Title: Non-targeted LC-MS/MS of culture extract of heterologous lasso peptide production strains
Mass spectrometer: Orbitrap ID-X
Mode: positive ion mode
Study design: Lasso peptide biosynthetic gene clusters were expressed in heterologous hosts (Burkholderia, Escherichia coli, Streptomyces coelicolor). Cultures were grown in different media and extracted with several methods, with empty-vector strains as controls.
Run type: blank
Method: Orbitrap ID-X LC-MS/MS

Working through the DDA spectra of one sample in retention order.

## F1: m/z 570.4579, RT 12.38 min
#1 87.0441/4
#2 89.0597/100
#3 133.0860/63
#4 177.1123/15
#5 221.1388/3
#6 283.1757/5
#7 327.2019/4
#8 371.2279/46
Ion C29H64NO9+, likely [M+NH4]+ of C29H60O9; structure open. Class: Organooxygen compounds.
Chance of each structure for C29H60O9 [M+NH4]+: CCCCCCCCCCCC(C)OCCOCCOCCOCCOCCOCCOCCOCCO 26%; CCCCCCCCCCCCCOCCOCCOCCOCCOCCOCCOCCOCCO 14%; CCCCCCCCCCC(CC)OCCOCCOCCOCCOCCOCCOCCOCCO (in silico) 4%; CCCCCCC(CCCCCC)OCCOCCOCCOCCOCCOCCOCCOCCO (in silico) 3%; not listed 53%
Peak assignments: m/z 87.0441 C4H7O2+; m/z 89.0597 C4H9O2+; m/z 283.1757 C12H27O7+; m/z 327.2019 C14H31O8+; m/z 371.2279 C16H35O9+

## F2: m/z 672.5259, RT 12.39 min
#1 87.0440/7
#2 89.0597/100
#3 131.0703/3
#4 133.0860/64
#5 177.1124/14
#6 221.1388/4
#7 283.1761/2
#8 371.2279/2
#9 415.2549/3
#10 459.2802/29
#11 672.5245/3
Ion C34H74NO11+, likely [M+NH4]+ of C34H70O11; structure open. Class: Organooxygen compounds.
Chance of each structure for C34H70O11 [M+NH4]+: CCCCCCCCCCCCCCOCCOCCOCCOCCOCCOCCOCCOCCOCCOCCO 28%; CCCCCCCCCCCCC(C)OCCOCCOCCOCCOCCOCCOCCOCCOCCOCCO (in silico) 5%; not listed 67%
Peak assignments: m/z 87.0440 C4H7O2+; m/z 89.0597 C4H9O2+; m/z 459.2802 C20H43O11+; m/z 672.5245 precursor

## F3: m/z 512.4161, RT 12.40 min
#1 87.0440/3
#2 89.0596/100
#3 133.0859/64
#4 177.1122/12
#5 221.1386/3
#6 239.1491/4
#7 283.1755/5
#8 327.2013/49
Ion C26H58NO8+, likely [M+NH4]+ of C26H54O8; structure open. Class: Organooxygen compounds.
Chance of each structure for C26H54O8 [M+NH4]+: Dodecylheptaglycol, CCCCCCCCCCCCOCCOCCOCCOCCOCCOCCOCCO 30%; CCCCCCCCCCC(C)OCCOCCOCCOCCOCCOCCOCCO (in silico) 5%; not listed 65%
Peak assignments: m/z 89.0596 C4H9O2+; m/z 239.1491 C10H23O6+; m/z 283.1755 C12H27O7+; m/z 327.2013 C14H31O8+

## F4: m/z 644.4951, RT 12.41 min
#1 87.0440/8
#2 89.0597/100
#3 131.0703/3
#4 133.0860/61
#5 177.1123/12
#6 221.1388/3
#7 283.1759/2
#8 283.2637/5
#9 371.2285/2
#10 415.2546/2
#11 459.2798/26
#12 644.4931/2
Ion C32H70NO11+, likely [M+NH4]+ of C32H66O11; structure open. Class: Organooxygen compounds.
Chance of each structure for C32H66O11 [M+NH4]+: CCCCCCCCCCCCOCCOCCOCCOCCOCCOCCOCCOCCOCCOCCO 37%; CC(C)CC(C)CC(CC(C)C)OCCOCCOCCOCCOCCOCCOCCOCCOCCOCCO 6%; CCCCCCCCCCC(C)OCCOCCOCCOCCOCCOCCOCCOCCOCCOCCO (in silico) 4%; not listed 53%
Peak assignments: m/z 87.0440 C4H7O2+; m/z 89.0597 C4H9O2+; m/z 283.2637 C18H35O2+; m/z 459.2798 C20H43O11+; m/z 644.4931 precursor

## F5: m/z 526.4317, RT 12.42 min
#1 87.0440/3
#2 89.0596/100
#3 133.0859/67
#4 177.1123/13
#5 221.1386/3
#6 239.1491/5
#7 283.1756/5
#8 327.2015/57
Ion C27H60NO8+, likely [M+NH4]+ of C27H56O8; structure open. Class: Organooxygen compounds.
Chance of each structure for C27H56O8 [M+NH4]+: CCCCCCCCCCCCCOCCOCCOCCOCCOCCOCCOCCO 19%; CCCCCCCCCCCC(C)OCCOCCOCCOCCOCCOCCOCCO (in silico) 10%; not listed 71%
Peak assignments: m/z 239.1491 C10H23O6+; m/z 283.1756 C12H27O7+; m/z 327.2015 C14H31O8+

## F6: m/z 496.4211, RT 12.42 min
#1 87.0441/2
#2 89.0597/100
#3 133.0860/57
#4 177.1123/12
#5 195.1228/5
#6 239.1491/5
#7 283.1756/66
Ion C26H58NO7+, likely [M+NH4]+ of C26H54O7; structure open. Class: Organooxygen compounds.
Chance of each structure for C26H54O7 [M+NH4]+: 3,6,9,12,15,18-Hexaoxadotriacontan-1-ol, CCCCCCCCCCCCCCOCCOCCOCCOCCOCCOCCO 30%; CCCCCCCCCCCCC(C)OCCOCCOCCOCCOCCOCCO (in silico) 7%; not listed 63%
Peak assignments: m/z 195.1228 C8H19O5+; m/z 239.1491 C10H23O6+; m/z 283.1756 C12H27O7+

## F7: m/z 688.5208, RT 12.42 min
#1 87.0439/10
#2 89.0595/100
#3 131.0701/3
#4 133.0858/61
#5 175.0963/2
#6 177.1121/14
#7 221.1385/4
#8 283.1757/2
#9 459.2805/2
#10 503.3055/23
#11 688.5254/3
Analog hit: Polidocanol | CCCCCCCCCCCCOCCOCCOCCOCCOCCOCCOCCOCCOCCO | [M+NH4]+ | delta +88.0524 | +C4H8O2. Likely C34H70O12, observed as [M+NH4]+. Treat the relationship as a lead only.
Peak assignments: m/z 87.0439 C4H7O2+; m/z 89.0595 C4H9O2+; m/z 131.0701 C6H11O3+; m/z 175.0963 C8H15O4+; m/z 221.1385 C10H21O5+; m/z 283.1757 C12H27O7+; m/z 459.2805 C20H43O11+; m/z 503.3055 C22H47O12+; m/z 688.5254 precursor

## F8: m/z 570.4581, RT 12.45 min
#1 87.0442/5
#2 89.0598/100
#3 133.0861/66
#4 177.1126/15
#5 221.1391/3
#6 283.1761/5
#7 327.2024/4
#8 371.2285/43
Ion C29H64NO9+, likely [M+NH4]+ of C29H60O9; structure open. Class: Organooxygen compounds.
Chance of each structure for C29H60O9 [M+NH4]+: CCCCCCCCCCCC(C)OCCOCCOCCOCCOCCOCCOCCOCCO 26%; CCCCCCCCCCCCCOCCOCCOCCOCCOCCOCCOCCOCCO 14%; CCCCCCCCCCC(CC)OCCOCCOCCOCCOCCOCCOCCOCCO (in silico) 4%; CCCCCCC(CCCCCC)OCCOCCOCCOCCOCCOCCOCCOCCO (in silico) 3%; not listed 53%
Peak assignments: m/z 87.0442 C4H7O2+; m/z 89.0598 C4H9O2+; m/z 283.1761 C12H27O7+; m/z 327.2024 C14H31O8+; m/z 371.2285 C16H35O9+

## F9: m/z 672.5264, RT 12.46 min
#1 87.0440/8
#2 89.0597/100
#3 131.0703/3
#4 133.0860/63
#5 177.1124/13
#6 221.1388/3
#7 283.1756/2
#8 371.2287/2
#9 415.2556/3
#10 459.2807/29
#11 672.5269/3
Ion C34H74NO11+, likely [M+NH4]+ of C34H70O11; structure open. Class: Organooxygen compounds.
Chance of each structure for C34H70O11 [M+NH4]+: CCCCCCCCCCCCCCOCCOCCOCCOCCOCCOCCOCCOCCOCCOCCO 28%; CCCCCCCCCCCCC(C)OCCOCCOCCOCCOCCOCCOCCOCCOCCOCCO (in silico) 5%; not listed 67%
Peak assignments: m/z 87.0440 C4H7O2+; m/z 89.0597 C4H9O2+; m/z 459.2807 C20H43O11+; m/z 672.5269 precursor

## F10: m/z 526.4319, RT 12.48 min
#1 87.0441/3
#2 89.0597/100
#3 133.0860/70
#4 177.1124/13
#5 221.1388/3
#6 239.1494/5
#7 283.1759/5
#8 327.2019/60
Ion C27H60NO8+, likely [M+NH4]+ of C27H56O8; structure open. Class: Organooxygen compounds.
Chance of each structure for C27H56O8 [M+NH4]+: CCCCCCCCCCCCCOCCOCCOCCOCCOCCOCCOCCO 19%; CCCCCCCCCCCC(C)OCCOCCOCCOCCOCCOCCOCCO (in silico) 10%; not listed 71%
Peak assignments: m/z 239.1494 C10H23O6+; m/z 283.1759 C12H27O7+; m/z 327.2019 C14H31O8+

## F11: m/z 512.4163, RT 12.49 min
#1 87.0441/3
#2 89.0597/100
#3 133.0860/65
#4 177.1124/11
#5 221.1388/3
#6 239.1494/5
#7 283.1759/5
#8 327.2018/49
Ion C26H58NO8+, likely [M+NH4]+ of C26H54O8; structure open. Class: Organooxygen compounds.
Chance of each structure for C26H54O8 [M+NH4]+: Dodecylheptaglycol, CCCCCCCCCCCCOCCOCCOCCOCCOCCOCCOCCO 30%; CCCCCCCCCCC(C)OCCOCCOCCOCCOCCOCCOCCO (in silico) 5%; not listed 65%
Peak assignments: m/z 89.0597 C4H9O2+; m/z 239.1494 C10H23O6+; m/z 283.1759 C12H27O7+; m/z 327.2018 C14H31O8+

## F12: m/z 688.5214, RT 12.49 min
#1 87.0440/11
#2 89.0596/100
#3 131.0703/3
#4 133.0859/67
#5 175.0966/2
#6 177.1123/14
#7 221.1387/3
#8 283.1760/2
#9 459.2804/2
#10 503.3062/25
Level 3: related to the [M+NH4]+ ion of Polidocanol, CCCCCCCCCCCCOCCOCCOCCOCCOCCOCCOCCOCCOCCO, with +C4H8O2 (+88.0524 Da). That gives C34H70O12 ([M+NH4]+). Treat the relationship as a lead only.
Peak assignments: m/z 87.0440 C4H7O2+; m/z 89.0596 C4H9O2+; m/z 131.0703 C6H11O3+; m/z 175.0966 C8H15O4+; m/z 221.1387 C10H21O5+; m/z 283.1760 C12H27O7+; m/z 459.2804 C20H43O11+; m/z 503.3062 C22H47O12+

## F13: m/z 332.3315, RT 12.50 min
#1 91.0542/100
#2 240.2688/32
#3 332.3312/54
[M]+ of C23H42N: Benzyl-dimethyl-tetradecylammonium, CCCCCCCCCCCCCC[N+](C)(C)Cc1ccccc1, or an isomer much like it. Class: Benzene and substituted derivatives.
Chance of each structure for C23H42N [M]+: Benzyl-dimethyl-tetradecylammonium, CCCCCCCCCCCCCC[N+](C)(C)Cc1ccccc1 97%; not listed 3%
Peak assignments: m/z 91.0542 C7H7+; m/z 240.2688 C16H34N+ loss of C7H8; m/z 332.3312 precursor

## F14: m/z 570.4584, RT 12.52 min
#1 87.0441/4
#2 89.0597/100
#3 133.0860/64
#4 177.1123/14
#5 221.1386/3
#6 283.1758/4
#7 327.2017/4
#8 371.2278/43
Ion C29H64NO9+, likely [M+NH4]+ of C29H60O9; structure open. Class: Organooxygen compounds.
Chance of each structure for C29H60O9 [M+NH4]+: CCCCCCCCCCCC(C)OCCOCCOCCOCCOCCOCCOCCOCCO 26%; CCCCCCCCCCCCCOCCOCCOCCOCCOCCOCCOCCOCCO 14%; CCCCCCCCCCC(CC)OCCOCCOCCOCCOCCOCCOCCOCCO (in silico) 4%; CCCCCCC(CCCCCC)OCCOCCOCCOCCOCCOCCOCCOCCO (in silico) 3%; not listed 53%
Peak assignments: m/z 87.0441 C4H7O2+; m/z 89.0597 C4H9O2+; m/z 283.1758 C12H27O7+; m/z 327.2017 C14H31O8+; m/z 371.2278 C16H35O9+

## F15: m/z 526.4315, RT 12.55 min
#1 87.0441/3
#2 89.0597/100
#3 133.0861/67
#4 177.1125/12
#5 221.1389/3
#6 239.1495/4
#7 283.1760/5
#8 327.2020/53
Ion C27H60NO8+, likely [M+NH4]+ of C27H56O8; structure open. Class: Organooxygen compounds.
Chance of each structure for C27H56O8 [M+NH4]+: CCCCCCCCCCCCCOCCOCCOCCOCCOCCOCCOCCO 19%; CCCCCCCCCCCC(C)OCCOCCOCCOCCOCCOCCOCCO (in silico) 10%; not listed 71%
Peak assignments: m/z 239.1495 C10H23O6+; m/z 283.1760 C12H27O7+; m/z 327.2020 C14H31O8+

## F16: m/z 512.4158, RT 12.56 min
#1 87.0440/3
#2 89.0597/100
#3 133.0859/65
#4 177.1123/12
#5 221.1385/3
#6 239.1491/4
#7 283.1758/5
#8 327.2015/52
Ion C26H58NO8+, likely [M+NH4]+ of C26H54O8; structure open. Class: Organooxygen compounds.
Chance of each structure for C26H54O8 [M+NH4]+: Dodecylheptaglycol, CCCCCCCCCCCCOCCOCCOCCOCCOCCOCCOCCO 30%; CCCCCCCCCCC(C)OCCOCCOCCOCCOCCOCCOCCO (in silico) 5%; not listed 65%
Peak assignments: m/z 89.0597 C4H9O2+; m/z 239.1491 C10H23O6+; m/z 283.1758 C12H27O7+; m/z 327.2015 C14H31O8+

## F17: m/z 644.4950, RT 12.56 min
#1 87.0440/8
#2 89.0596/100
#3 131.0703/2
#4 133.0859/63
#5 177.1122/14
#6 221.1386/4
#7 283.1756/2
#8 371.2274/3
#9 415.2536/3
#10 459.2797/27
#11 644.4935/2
Ion C32H70NO11+, likely [M+NH4]+ of C32H66O11; structure open. Class: Organooxygen compounds.
Chance of each structure for C32H66O11 [M+NH4]+: CCCCCCCCCCCCOCCOCCOCCOCCOCCOCCOCCOCCOCCOCCO 37%; CC(C)CC(C)CC(CC(C)C)OCCOCCOCCOCCOCCOCCOCCOCCOCCOCCO 6%; CCCCCCCCCCC(C)OCCOCCOCCOCCOCCOCCOCCOCCOCCOCCO (in silico) 4%; not listed 53%
Peak assignments: m/z 87.0440 C4H7O2+; m/z 89.0596 C4H9O2+; m/z 459.2797 C20H43O11+; m/z 644.4935 precursor

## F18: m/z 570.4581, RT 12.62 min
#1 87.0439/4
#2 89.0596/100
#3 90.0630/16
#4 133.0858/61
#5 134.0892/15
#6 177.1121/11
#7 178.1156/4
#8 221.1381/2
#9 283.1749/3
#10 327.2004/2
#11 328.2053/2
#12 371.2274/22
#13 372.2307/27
Ion C29H64NO9+, likely [M+NH4]+ of C29H60O9; structure open. Class: Organooxygen compounds.
Chance of each structure for C29H60O9 [M+NH4]+: CCCCCCCCCCCC(C)OCCOCCOCCOCCOCCOCCOCCOCCO 26%; CCCCCCCCCCCCCOCCOCCOCCOCCOCCOCCOCCOCCO 14%; CCCCCCCCCCC(CC)OCCOCCOCCOCCOCCOCCOCCOCCO (in silico) 4%; CCCCCCC(CCCCCC)OCCOCCOCCOCCOCCOCCOCCOCCO (in silico) 3%; not listed 53%
Peak assignments: m/z 87.0439 C4H7O2+; m/z 89.0596 C4H9O2+; m/z 371.2274 C16H35O9+

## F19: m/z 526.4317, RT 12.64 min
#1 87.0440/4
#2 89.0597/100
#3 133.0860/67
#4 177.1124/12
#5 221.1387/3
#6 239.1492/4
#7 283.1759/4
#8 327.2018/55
Ion C27H60NO8+, likely [M+NH4]+ of C27H56O8; structure open. Class: Organooxygen compounds.
Chance of each structure for C27H56O8 [M+NH4]+: CCCCCCCCCCCCCOCCOCCOCCOCCOCCOCCOCCO 19%; CCCCCCCCCCCC(C)OCCOCCOCCOCCOCCOCCOCCO (in silico) 10%; not listed 71%
Peak assignments: m/z 239.1492 C10H23O6+; m/z 283.1759 C12H27O7+; m/z 327.2018 C14H31O8+

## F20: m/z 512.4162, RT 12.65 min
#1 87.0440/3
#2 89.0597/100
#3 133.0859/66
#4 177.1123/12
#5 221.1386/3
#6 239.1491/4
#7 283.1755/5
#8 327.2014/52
Ion C26H58NO8+, likely [M+NH4]+ of C26H54O8; structure open. Class: Organooxygen compounds.
Chance of each structure for C26H54O8 [M+NH4]+: Dodecylheptaglycol, CCCCCCCCCCCCOCCOCCOCCOCCOCCOCCOCCO 30%; CCCCCCCCCCC(C)OCCOCCOCCOCCOCCOCCOCCO (in silico) 5%; not listed 65%
Peak assignments: m/z 89.0597 C4H9O2+; m/z 239.1491 C10H23O6+; m/z 283.1755 C12H27O7+; m/z 327.2014 C14H31O8+

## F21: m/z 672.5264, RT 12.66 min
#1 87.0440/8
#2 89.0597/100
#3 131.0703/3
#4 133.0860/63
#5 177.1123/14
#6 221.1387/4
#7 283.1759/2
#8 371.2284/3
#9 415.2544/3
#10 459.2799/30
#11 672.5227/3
Ion C34H74NO11+, likely [M+NH4]+ of C34H70O11; structure open. Class: Organooxygen compounds.
Chance of each structure for C34H70O11 [M+NH4]+: CCCCCCCCCCCCCCOCCOCCOCCOCCOCCOCCOCCOCCOCCOCCO 28%; CCCCCCCCCCCCC(C)OCCOCCOCCOCCOCCOCCOCCOCCOCCOCCO (in silico) 5%; not listed 67%
Peak assignments: m/z 87.0440 C4H7O2+; m/z 89.0597 C4H9O2+; m/z 459.2799 C20H43O11+; m/z 672.5227 precursor

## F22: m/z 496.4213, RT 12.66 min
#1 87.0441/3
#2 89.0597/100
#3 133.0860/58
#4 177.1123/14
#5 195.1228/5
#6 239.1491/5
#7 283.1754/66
Ion C26H58NO7+, likely [M+NH4]+ of C26H54O7; structure open. Class: Organooxygen compounds.
Chance of each structure for C26H54O7 [M+NH4]+: 3,6,9,12,15,18-Hexaoxadotriacontan-1-ol, CCCCCCCCCCCCCCOCCOCCOCCOCCOCCOCCO 30%; CCCCCCCCCCCCC(C)OCCOCCOCCOCCOCCOCCO (in silico) 7%; not listed 63%
Peak assignments: m/z 195.1228 C8H19O5+; m/z 239.1491 C10H23O6+; m/z 283.1754 C12H27O7+

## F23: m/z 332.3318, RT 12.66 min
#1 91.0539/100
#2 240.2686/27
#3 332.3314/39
[M]+ of C23H42N: Benzyl-dimethyl-tetradecylammonium, CCCCCCCCCCCCCC[N+](C)(C)Cc1ccccc1, or an isomer much like it. Class: Benzene and substituted derivatives.
Chance of each structure for C23H42N [M]+: Benzyl-dimethyl-tetradecylammonium, CCCCCCCCCCCCCC[N+](C)(C)Cc1ccccc1 49%; not listed 51%
Peak assignments: m/z 91.0539 C7H7+; m/z 240.2686 C16H34N+ loss of C7H8; m/z 332.3314 precursor

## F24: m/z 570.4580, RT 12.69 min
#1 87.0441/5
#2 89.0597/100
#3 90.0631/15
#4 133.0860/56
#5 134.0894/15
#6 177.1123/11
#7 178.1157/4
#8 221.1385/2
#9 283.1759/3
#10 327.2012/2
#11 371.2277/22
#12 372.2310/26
Ion C29H64NO9+, likely [M+NH4]+ of C29H60O9; structure open. Class: Organooxygen compounds.
Chance of each structure for C29H60O9 [M+NH4]+: CCCCCCCCCCCC(C)OCCOCCOCCOCCOCCOCCOCCOCCO 26%; CCCCCCCCCCCCCOCCOCCOCCOCCOCCOCCOCCOCCO 14%; CCCCCCCCCCC(CC)OCCOCCOCCOCCOCCOCCOCCOCCO (in silico) 4%; CCCCCCC(CCCCCC)OCCOCCOCCOCCOCCOCCOCCOCCO (in silico) 3%; not listed 53%
Peak assignments: m/z 87.0441 C4H7O2+; m/z 89.0597 C4H9O2+; m/z 371.2277 C16H35O9+

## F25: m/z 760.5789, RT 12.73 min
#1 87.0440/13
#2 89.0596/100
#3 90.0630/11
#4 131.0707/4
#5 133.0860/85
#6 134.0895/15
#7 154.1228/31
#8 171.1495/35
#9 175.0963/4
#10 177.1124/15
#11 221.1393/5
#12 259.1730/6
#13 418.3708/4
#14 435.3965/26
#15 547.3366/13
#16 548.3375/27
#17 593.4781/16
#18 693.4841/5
Ion formula C38H82NO13+; adduct and structure open. Class: Organooxygen compounds.
Peak assignments: m/z 87.0440 C4H7O2+; m/z 89.0596 C4H9O2+; m/z 131.0707 C6H11O3+; m/z 154.1228 C9H16NO+; m/z 221.1393 C10H21O5+

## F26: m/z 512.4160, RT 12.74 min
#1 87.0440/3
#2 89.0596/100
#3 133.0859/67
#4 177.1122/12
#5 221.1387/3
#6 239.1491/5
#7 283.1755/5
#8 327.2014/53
Ion C26H58NO8+, likely [M+NH4]+ of C26H54O8; structure open. Class: Organooxygen compounds.
Chance of each structure for C26H54O8 [M+NH4]+: Dodecylheptaglycol, CCCCCCCCCCCCOCCOCCOCCOCCOCCOCCOCCO 30%; CCCCCCCCCCC(C)OCCOCCOCCOCCOCCOCCOCCO (in silico) 5%; not listed 65%
Peak assignments: m/z 89.0596 C4H9O2+; m/z 239.1491 C10H23O6+; m/z 283.1755 C12H27O7+; m/z 327.2014 C14H31O8+

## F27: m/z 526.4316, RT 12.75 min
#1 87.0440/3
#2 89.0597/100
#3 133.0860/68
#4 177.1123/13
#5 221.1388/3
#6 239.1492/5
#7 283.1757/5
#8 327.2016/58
Ion C27H60NO8+, likely [M+NH4]+ of C27H56O8; structure open. Class: Organooxygen compounds.
Chance of each structure for C27H56O8 [M+NH4]+: CCCCCCCCCCCCCOCCOCCOCCOCCOCCOCCOCCO 19%; CCCCCCCCCCCC(C)OCCOCCOCCOCCOCCOCCOCCO (in silico) 10%; not listed 71%
Peak assignments: m/z 239.1492 C10H23O6+; m/z 283.1757 C12H27O7+; m/z 327.2016 C14H31O8+

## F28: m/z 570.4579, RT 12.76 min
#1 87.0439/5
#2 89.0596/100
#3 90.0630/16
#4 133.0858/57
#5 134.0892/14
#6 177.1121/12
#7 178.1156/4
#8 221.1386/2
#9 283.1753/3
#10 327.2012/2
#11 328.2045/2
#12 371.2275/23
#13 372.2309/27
Ion C29H64NO9+, likely [M+NH4]+ of C29H60O9; structure open. Class: Organooxygen compounds.
Chance of each structure for C29H60O9 [M+NH4]+: CCCCCCCCCCCC(C)OCCOCCOCCOCCOCCOCCOCCOCCO 26%; CCCCCCCCCCCCCOCCOCCOCCOCCOCCOCCOCCOCCO 14%; CCCCCCCCCCC(CC)OCCOCCOCCOCCOCCOCCOCCOCCO (in silico) 4%; CCCCCCC(CCCCCC)OCCOCCOCCOCCOCCOCCOCCOCCO (in silico) 3%; not listed 53%
Peak assignments: m/z 87.0439 C4H7O2+; m/z 89.0596 C4H9O2+; m/z 371.2275 C16H35O9+

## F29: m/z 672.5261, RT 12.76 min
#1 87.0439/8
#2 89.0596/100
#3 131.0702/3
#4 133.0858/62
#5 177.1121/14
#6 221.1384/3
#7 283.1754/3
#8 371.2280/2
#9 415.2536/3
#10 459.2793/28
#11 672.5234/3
Ion C34H74NO11+, likely [M+NH4]+ of C34H70O11; structure open. Class: Organooxygen compounds.
Chance of each structure for C34H70O11 [M+NH4]+: CCCCCCCCCCCCCCOCCOCCOCCOCCOCCOCCOCCOCCOCCOCCO 28%; CCCCCCCCCCCCC(C)OCCOCCOCCOCCOCCOCCOCCOCCOCCOCCO (in silico) 5%; not listed 67%
Peak assignments: m/z 87.0439 C4H7O2+; m/z 89.0596 C4H9O2+; m/z 459.2793 C20H43O11+; m/z 672.5234 precursor
